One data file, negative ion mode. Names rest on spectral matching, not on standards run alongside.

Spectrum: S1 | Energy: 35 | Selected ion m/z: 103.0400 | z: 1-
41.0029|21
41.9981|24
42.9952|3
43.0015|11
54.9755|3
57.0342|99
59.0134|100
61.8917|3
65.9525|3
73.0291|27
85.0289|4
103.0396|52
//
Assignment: Composition C4H7O3-; not identified further. RT 418 s.
Annotated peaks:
  41.0029 = C2HO- loss of C2H6O2
  57.0342 = C3H5O- loss of CH2O2
  59.0134 = C2H3O2- loss of C2H4O
  73.0291 = C3H5O2- loss of CH2O
  85.0289 = C4H5O2- loss of H2O
  103.0396 = C4H7O3- (precursor)

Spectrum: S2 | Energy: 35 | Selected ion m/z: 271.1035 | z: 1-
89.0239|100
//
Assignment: Composition C9H19O9-; not identified further. RT 420 s.
Annotated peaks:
  89.0239 = C3H5O3-

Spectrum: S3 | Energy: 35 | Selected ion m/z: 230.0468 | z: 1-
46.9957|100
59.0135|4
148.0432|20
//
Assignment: Not annotated. RT 420 s.

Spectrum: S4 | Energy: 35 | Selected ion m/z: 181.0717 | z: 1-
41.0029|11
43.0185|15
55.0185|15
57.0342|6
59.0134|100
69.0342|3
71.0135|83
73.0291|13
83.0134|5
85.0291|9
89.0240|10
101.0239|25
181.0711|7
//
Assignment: Level 3: C6H14O6 | [M-H]- | Mannitol or isomer | OCC(O)C(O)C(O)C(O)CO Isomers are not excluded. RT 420 s.
Annotated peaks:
  41.0029 = C2HO-
  43.0185 = C2H3O-
  55.0185 = C3H3O-
  57.0342 = C3H5O-
  59.0134 = C2H3O2-
  71.0135 = C3H3O2-
  73.0291 = C3H5O2-
  83.0134 = C4H3O2- loss of C2H10O4
  85.0291 = C4H5O2- loss of C2H8O4
  89.0240 = C3H5O3- loss of C3H8O3
  101.0239 = C4H5O3- loss of C2H8O3
  181.0711 = C6H13O6- (precursor)

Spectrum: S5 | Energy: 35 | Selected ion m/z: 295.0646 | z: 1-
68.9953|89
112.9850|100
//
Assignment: Ion C8H14F3O8-, likely [M+CF3COO]- of C6H14O6; structure open. This ion alone may not settle the call. RT 420 s.
Annotated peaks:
  68.9953 = CF3-
  112.9850 = C2F3O2-

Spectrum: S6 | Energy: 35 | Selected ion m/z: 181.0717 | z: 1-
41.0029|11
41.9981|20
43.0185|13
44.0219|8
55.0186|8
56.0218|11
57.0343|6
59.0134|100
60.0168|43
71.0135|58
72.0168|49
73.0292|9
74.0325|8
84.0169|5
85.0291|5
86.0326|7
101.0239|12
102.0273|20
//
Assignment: Composition C6H13O6-; not identified further. May be an in-source fragment. RT 421 s.
Annotated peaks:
  41.0029 = C2HO-
  43.0185 = C2H3O-
  55.0186 = C3H3O-
  57.0343 = C3H5O-
  59.0134 = C2H3O2-
  71.0135 = C3H3O2-
  73.0292 = C3H5O2-
  85.0291 = C4H5O2- loss of C2H8O4
  101.0239 = C4H5O3- loss of C2H8O3

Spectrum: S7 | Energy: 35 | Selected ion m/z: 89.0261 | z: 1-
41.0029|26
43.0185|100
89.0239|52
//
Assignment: Composition C3H5O3-; not identified further. RT 421 s.
Annotated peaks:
  41.0029 = C2HO- loss of CH4O2
  43.0185 = C2H3O- loss of CH2O2
  89.0239 = C3H5O3- (precursor)

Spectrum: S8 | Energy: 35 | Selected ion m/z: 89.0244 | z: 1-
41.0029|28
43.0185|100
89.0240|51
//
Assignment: Composition C3H5O3-; not identified further. May be an in-source fragment. RT 422 s.
Annotated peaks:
  41.0029 = C2HO- loss of CH4O2
  43.0185 = C2H3O- loss of CH2O2
  89.0240 = C3H5O3- (precursor)

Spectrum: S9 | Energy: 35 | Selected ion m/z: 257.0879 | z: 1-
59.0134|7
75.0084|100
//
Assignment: Composition C8H17O9-; not identified further. RT 422 s.
Annotated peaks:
  59.0134 = C2H3O2-
  75.0084 = C2H3O3-

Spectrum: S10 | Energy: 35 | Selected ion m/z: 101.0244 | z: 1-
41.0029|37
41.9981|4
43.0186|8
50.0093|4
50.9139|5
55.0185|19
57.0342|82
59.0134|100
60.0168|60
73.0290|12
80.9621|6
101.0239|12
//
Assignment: Composition C4H5O3-; not identified further. May be an in-source fragment. RT 423 s.
Annotated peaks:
  41.0029 = C2HO- loss of C2H4O2
  43.0186 = C2H3O- loss of C2H2O2
  55.0185 = C3H3O- loss of CH2O2
  57.0342 = C3H5O- loss of CO2
  59.0134 = C2H3O2- loss of C2H2O
  73.0290 = C3H5O2- loss of CO
  101.0239 = C4H5O3- (precursor)

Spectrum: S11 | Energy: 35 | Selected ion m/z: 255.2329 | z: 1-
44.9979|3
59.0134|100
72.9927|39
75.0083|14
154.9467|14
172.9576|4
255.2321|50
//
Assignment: Composition C16H31O2-; not identified further. RT 423 s.
Annotated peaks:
  59.0134 = C2H3O2-
  255.2321 = C16H31O2- (precursor)

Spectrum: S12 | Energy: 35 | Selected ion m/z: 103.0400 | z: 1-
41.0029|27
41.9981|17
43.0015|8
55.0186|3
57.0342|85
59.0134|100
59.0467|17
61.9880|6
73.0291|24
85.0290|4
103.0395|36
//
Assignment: Composition C4H7O3-; not identified further. RT 423 s.
Annotated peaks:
  41.0029 = C2HO- loss of C2H6O2
  57.0342 = C3H5O- loss of CH2O2
  59.0134 = C2H3O2- loss of C2H4O
  73.0291 = C3H5O2- loss of CH2O
  103.0395 = C4H7O3- (precursor)

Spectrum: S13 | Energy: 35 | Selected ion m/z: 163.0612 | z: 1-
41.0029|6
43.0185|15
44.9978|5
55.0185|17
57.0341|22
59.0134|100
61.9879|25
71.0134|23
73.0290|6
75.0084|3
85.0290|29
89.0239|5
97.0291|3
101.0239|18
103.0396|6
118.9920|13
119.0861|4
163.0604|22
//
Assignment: Composition C6H11O5-; not identified further. RT 424 s.
Annotated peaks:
  41.0029 = C2HO-
  43.0185 = C2H3O-
  44.9978 = CHO2-
  55.0185 = C3H3O-
  57.0341 = C3H5O-
  59.0134 = C2H3O2-
  71.0134 = C3H3O2- loss of C3H8O3
  73.0290 = C3H5O2- loss of C3H6O3
  85.0290 = C4H5O2- loss of C2H6O3
  89.0239 = C3H5O3- loss of C3H6O2
  101.0239 = C4H5O3- loss of C2H6O2
  103.0396 = C4H7O3- loss of C2H4O2
  163.0604 = C6H11O5- (precursor)

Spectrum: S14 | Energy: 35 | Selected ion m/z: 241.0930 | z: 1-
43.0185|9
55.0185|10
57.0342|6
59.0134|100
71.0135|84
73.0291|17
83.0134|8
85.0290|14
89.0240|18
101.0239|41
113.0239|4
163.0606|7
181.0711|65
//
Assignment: Composition C8H17O8-; not identified further. RT 424 s.
Annotated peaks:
  43.0185 = C2H3O-
  55.0185 = C3H3O-
  57.0342 = C3H5O-
  59.0134 = C2H3O2-
  71.0135 = C3H3O2-
  73.0291 = C3H5O2-
  83.0134 = C4H3O2-
  85.0290 = C4H5O2-
  89.0240 = C3H5O3-
  101.0239 = C4H5O3-
  113.0239 = C5H5O3-
  163.0606 = C6H11O5- loss of C2H6O3
  181.0711 = C6H13O6- loss of C2H4O2

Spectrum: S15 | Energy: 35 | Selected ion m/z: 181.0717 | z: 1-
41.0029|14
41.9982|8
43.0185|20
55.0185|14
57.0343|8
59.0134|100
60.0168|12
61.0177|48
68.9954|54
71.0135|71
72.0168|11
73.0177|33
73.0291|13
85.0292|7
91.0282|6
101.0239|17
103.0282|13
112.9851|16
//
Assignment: Ion C6H13O6-, likely [M-H]- of C6H14O6; structure open. Class: Organooxygen compounds. RT 425 s.
Possible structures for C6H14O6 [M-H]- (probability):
  0.43 Mannitol, OCC(O)C(O)C(O)C(O)CO
  0.03 3-[(1S)-1,2-dihydroxyethoxy]butane-1,2,4-triol, OCC(O)OC(CO)C(O)CO
  0.03 OCOCC(O)C(O)C(O)CO
  0.51 none of these
Annotated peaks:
  41.0029 = C2HO-
  43.0185 = C2H3O-
  55.0185 = C3H3O-
  57.0343 = C3H5O-
  59.0134 = C2H3O2-
  71.0135 = C3H3O2-
  73.0291 = C3H5O2-
  85.0292 = C4H5O2- loss of C2H8O4
  101.0239 = C4H5O3- loss of C2H8O3

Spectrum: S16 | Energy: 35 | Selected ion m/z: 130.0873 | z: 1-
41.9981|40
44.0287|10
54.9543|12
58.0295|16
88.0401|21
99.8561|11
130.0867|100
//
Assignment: Composition C6H12NO2-; not identified further. RT 425 s.
Annotated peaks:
  41.9981 = CNO- loss of C5H12O
  58.0295 = C2H4NO- loss of C4H8O
  88.0401 = C3H6NO2- loss of C3H6
  130.0867 = C6H12NO2- (precursor)

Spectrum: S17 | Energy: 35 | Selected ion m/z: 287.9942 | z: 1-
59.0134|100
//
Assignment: No confident match or formula. RT 426 s.

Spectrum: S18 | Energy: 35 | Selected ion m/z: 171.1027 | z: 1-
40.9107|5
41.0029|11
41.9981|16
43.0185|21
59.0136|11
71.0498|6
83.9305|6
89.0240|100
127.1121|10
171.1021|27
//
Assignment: Composition C9H15O3-; not identified further. RT 426 s.
Annotated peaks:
  41.0029 = C2HO-
  43.0185 = C2H3O-
  59.0136 = C2H3O2-
  71.0498 = C4H7O-
  89.0240 = C3H5O3- loss of C6H10
  127.1121 = C8H15O- loss of CO2
  171.1021 = C9H15O3- (precursor)

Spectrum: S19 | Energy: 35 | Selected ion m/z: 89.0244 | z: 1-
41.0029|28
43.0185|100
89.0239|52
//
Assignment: Composition C3H5O3-; not identified further. May be an in-source fragment. RT 426 s.
Annotated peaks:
  41.0029 = C2HO- loss of CH4O2
  43.0185 = C2H3O- loss of CH2O2
  89.0239 = C3H5O3- (precursor)

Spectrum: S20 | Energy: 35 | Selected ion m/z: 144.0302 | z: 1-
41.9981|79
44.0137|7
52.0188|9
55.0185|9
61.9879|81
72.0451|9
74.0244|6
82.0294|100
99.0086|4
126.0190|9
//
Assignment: Composition C5H6NO4-; not identified further. RT 427 s.
Annotated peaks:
  41.9981 = CNO-
  44.0137 = CH2NO-
  52.0188 = C3H2N- loss of C2H4O4
  55.0185 = C3H3O- loss of C2H3NO3
  72.0451 = C3H6NO- loss of C2O3
  74.0244 = C2H4NO2- loss of C3H2O2
  82.0294 = C4H4NO- loss of CH2O3
  126.0190 = C5H4NO3- loss of H2O

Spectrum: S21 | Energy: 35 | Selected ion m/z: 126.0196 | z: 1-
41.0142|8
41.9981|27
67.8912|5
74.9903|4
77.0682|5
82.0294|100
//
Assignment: Ion C5H4NO3-, likely [M-H]- of C5H5NO3; structure open. RT 427 s.
Possible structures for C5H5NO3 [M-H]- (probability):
  0.24 5-oxo-1,2-dihydropyrrole-3-carboxylic acid, O=C1C=C(C(=O)O)CN1
  0.05 1H-Pyrrole-2-carboxylic acid, 4,5-dihydro-5-oxo-, O=C1CC=C(C(=O)O)N1
  0.04 4-isocyanatobut-2-enoic acid, O=C=NCC=CC(=O)O
  0.67 none of these
Annotated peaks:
  41.9981 = CNO- loss of C4H4O2
  82.0294 = C4H4NO- loss of CO2

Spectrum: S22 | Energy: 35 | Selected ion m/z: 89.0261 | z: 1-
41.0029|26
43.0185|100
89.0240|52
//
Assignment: Composition C3H5O3-; not identified further. RT 427 s.
Annotated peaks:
  41.0029 = C2HO- loss of CH4O2
  43.0185 = C2H3O- loss of CH2O2
  89.0240 = C3H5O3- (precursor)

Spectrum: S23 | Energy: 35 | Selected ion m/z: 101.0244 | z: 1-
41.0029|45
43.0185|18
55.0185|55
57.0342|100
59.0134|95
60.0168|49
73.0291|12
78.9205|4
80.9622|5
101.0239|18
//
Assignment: Composition C4H5O3-; not identified further. May be an in-source fragment. RT 428 s.
Annotated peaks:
  41.0029 = C2HO- loss of C2H4O2
  43.0185 = C2H3O- loss of C2H2O2
  55.0185 = C3H3O- loss of CH2O2
  57.0342 = C3H5O- loss of CO2
  59.0134 = C2H3O2- loss of C2H2O
  73.0291 = C3H5O2- loss of CO
  101.0239 = C4H5O3- (precursor)

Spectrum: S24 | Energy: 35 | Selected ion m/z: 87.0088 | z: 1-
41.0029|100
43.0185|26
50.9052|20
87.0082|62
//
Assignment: Composition C3H3O3-; not identified further. RT 428 s.
Annotated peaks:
  41.0029 = C2HO- loss of CH2O2
  43.0185 = C2H3O- loss of CO2
  87.0082 = C3H3O3- (precursor)

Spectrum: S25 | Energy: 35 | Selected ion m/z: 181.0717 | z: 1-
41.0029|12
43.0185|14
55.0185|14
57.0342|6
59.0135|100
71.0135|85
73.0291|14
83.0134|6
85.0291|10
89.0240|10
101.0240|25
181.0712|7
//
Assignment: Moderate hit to Mannitol, OCC(O)C(O)C(O)C(O)CO; C6H14O6 as [M-H]-. The formula is firmer than the structure. RT 429 s.
Annotated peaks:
  41.0029 = C2HO-
  43.0185 = C2H3O-
  55.0185 = C3H3O-
  57.0342 = C3H5O-
  59.0135 = C2H3O2-
  71.0135 = C3H3O2-
  73.0291 = C3H5O2-
  83.0134 = C4H3O2- loss of C2H10O4
  85.0291 = C4H5O2- loss of C2H8O4
  89.0240 = C3H5O3- loss of C3H8O3
  101.0240 = C4H5O3- loss of C2H8O3
  181.0712 = C6H13O6- (precursor)

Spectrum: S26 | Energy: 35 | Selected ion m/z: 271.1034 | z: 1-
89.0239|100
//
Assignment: Composition C9H19O9-; not identified further. RT 429 s.
Annotated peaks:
  89.0239 = C3H5O3-

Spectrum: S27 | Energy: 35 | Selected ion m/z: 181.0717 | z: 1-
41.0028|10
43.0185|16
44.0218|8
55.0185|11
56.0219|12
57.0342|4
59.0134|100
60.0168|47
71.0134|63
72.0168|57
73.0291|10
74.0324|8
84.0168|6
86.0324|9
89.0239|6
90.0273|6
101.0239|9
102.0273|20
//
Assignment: Composition C6H13O6-; not identified further. May be an in-source fragment. RT 430 s.
Annotated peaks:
  41.0028 = C2HO-
  43.0185 = C2H3O-
  55.0185 = C3H3O-
  57.0342 = C3H5O-
  59.0134 = C2H3O2-
  71.0134 = C3H3O2-
  73.0291 = C3H5O2-
  89.0239 = C3H5O3- loss of C3H8O3
  101.0239 = C4H5O3- loss of C2H8O3

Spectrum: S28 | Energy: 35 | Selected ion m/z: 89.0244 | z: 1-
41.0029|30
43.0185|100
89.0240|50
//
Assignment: Composition C3H5O3-; not identified further. May be an in-source fragment. RT 431 s.
Annotated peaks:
  41.0029 = C2HO- loss of CH4O2
  43.0185 = C2H3O- loss of CH2O2
  89.0240 = C3H5O3- (precursor)

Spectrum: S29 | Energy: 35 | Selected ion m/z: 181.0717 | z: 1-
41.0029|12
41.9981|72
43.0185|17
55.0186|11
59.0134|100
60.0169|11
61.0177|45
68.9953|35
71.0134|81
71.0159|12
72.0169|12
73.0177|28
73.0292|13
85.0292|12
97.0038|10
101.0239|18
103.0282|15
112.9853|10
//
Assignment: Composition C6H13O6-; not identified further. Class: Organooxygen compounds. May be an in-source fragment. RT 431 s.
Annotated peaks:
  41.0029 = C2HO-
  43.0185 = C2H3O-
  55.0186 = C3H3O-
  59.0134 = C2H3O2-
  71.0134 = C3H3O2-
  73.0292 = C3H5O2-
  85.0292 = C4H5O2- loss of C2H8O4
  101.0239 = C4H5O3- loss of C2H8O3

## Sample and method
Source: Homo sapiens
Mass spectrometer: Thermo Orbitrap Fusion Lumos Tribrid
Preparation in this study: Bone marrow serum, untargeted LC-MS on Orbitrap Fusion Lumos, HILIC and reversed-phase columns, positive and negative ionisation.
Material: bone marrow serum
Treatment: CD19 CAR T cell therapy
Clinical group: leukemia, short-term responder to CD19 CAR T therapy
Time: day 28 after CAR T infusion
Method: HILIC negative
Data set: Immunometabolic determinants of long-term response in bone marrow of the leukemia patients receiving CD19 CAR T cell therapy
